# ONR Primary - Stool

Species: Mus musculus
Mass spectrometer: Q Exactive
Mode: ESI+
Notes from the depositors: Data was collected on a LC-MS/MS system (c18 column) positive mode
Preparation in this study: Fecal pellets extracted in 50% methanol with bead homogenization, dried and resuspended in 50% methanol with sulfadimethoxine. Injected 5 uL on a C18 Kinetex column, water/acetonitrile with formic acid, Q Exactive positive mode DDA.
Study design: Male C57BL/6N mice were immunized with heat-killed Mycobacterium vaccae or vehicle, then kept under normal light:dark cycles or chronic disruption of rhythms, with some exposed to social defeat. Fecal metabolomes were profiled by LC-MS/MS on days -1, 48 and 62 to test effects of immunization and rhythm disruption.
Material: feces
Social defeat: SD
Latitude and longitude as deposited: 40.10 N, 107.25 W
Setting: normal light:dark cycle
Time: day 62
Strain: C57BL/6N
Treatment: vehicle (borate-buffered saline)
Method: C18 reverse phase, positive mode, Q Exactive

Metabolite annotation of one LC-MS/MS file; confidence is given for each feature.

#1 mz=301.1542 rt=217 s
weak (up to 10%) | 55.9584, 135.0672, 148.1607, 149.0827, 273.1609 [C16H21N2O2+ (CO lost)], 283.1047, 301.1519 [C17H21N2O3+ (precursor)]
medium (10 to 30%) | 124.0760 [C7H10NO+], 255.1123 [C15H15N2O2+ (C2H6O lost)]
very strong (over 70%) | 148.0757 [C9H10NO+]
Result: Ion formula C17H21N2O3+; adduct and structure open.

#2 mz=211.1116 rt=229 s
weak (up to 10%) | 51.8947, 51.8997, 56.9905
strong (30 to 70%) | 182.1093 [C14H14+•], 183.1172 [C14H15+ (CO lost)], 211.1094 [C15H15O+ (precursor)]
very strong (over 70%) | 168.0926 [C13H12+•], 169.1015 [C13H13+ (C2H2O lost)]
Result: Ion formula C15H15O+; adduct and structure open.

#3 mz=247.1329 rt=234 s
weak (up to 10%) | 93.0699 [C7H9+], 105.0463, 108.0864, 115.8650, 124.0873, 161.0967 [C11H13O+ (C4H6O2 lost)], 219.1036
strong (30 to 70%) | 247.1333 [C15H19O3+ (precursor)]
very strong (over 70%) | 205.0860 [C12H13O3+ (C3H6 lost)]
Result: Ion formula C15H19O3+; adduct and structure open.

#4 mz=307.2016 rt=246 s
weak (up to 10%) | 83.0856 [C6H11+], 126.0916 [C7H12NO+], 307.2003 [C17H27N2O3+ (precursor)]
medium (10 to 30%) | 164.1071 [C10H14NO+], 247.1808 [C15H23N2O+ (C2H4O2 lost)]
strong (30 to 70%) | 122.0966 [C8H12N+]
very strong (over 70%) | 182.1178 [C10H16NO2+]
Result: Ion formula probably C17H27N2O3+.

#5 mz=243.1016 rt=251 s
weak (up to 10%) | 55.0721, 67.9024, 68.9331
medium (10 to 30%) | 105.0701 [C8H9+]
strong (30 to 70%) | 107.0493 [C7H7O+]
very strong (over 70%) | 123.0443 [C7H7O2+], 133.0649 [C9H9O+]
Result: Ion formula C15H15O3+; adduct and structure open. Likely class: Isoflavonoids.

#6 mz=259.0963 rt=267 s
weak (up to 10%) | 119.0490 [C8H7O+], 162.1358, 215.1197, 224.1233
medium (10 to 30%) | 137.0603 [C8H9O2+], 165.0548 [C9H9O3+ (C6H6O lost)]
strong (30 to 70%) | 121.0649 [C8H9O+]
very strong (over 70%) | 149.0598 [C9H9O2+]
Result: Ion formula C15H15O4+; adduct and structure open.

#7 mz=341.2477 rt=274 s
weak (up to 10%) | 81.0699 [C6H9+], 159.1171 [C12H15+], 213.1281 [C15H17O+], 213.1628, 300.1949, 323.2376 [C23H31O+ (H2O lost)]
medium (10 to 30%) | 119.0855 [C9H11+], 171.1174 [C13H15+], 281.2266 [C21H29+ (C2H4O2 lost)]
very strong (over 70%) | 341.2483 [C23H33O2+ (precursor)]
Result: Ion C23H33O2+, likely [M+H-2H2O]+ of C23H36O4; structure open. Likely class: Steroids and steroid derivatives.
Possible structures for C23H36O4 [M+H-2H2O]+ (probability): CC(CC(=O)O)C1CCC2C3C=CC4CC(O)CCC4(C)C3CC(O)C12C (0.08); CC(CC(=O)O)C1C=CC2C3C(O)CC4CC(O)CCC4(C)C3CCC12C (in silico) (0.03); none of these (0.89)

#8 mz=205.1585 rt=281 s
strong (30 to 70%) | 81.0701 [C6H9+], 107.0856 [C8H11+ (C6H10O lost)], 119.0856 [C9H11+ (C5H10O lost)], 131.0856 [C10H11+ (C4H10O lost)], 133.1014 [C10H13+ (C4H8O lost)], 159.1171 [C12H15+ (C2H6O lost)]
very strong (over 70%) | 105.0700 [C8H9+], 145.1013 [C11H13+ (C3H8O lost)], 187.1482 [C14H19+ (H2O lost)], 205.1588 [C14H21O+ (precursor)]
Result: Ion formula C14H21O+; adduct and structure open.
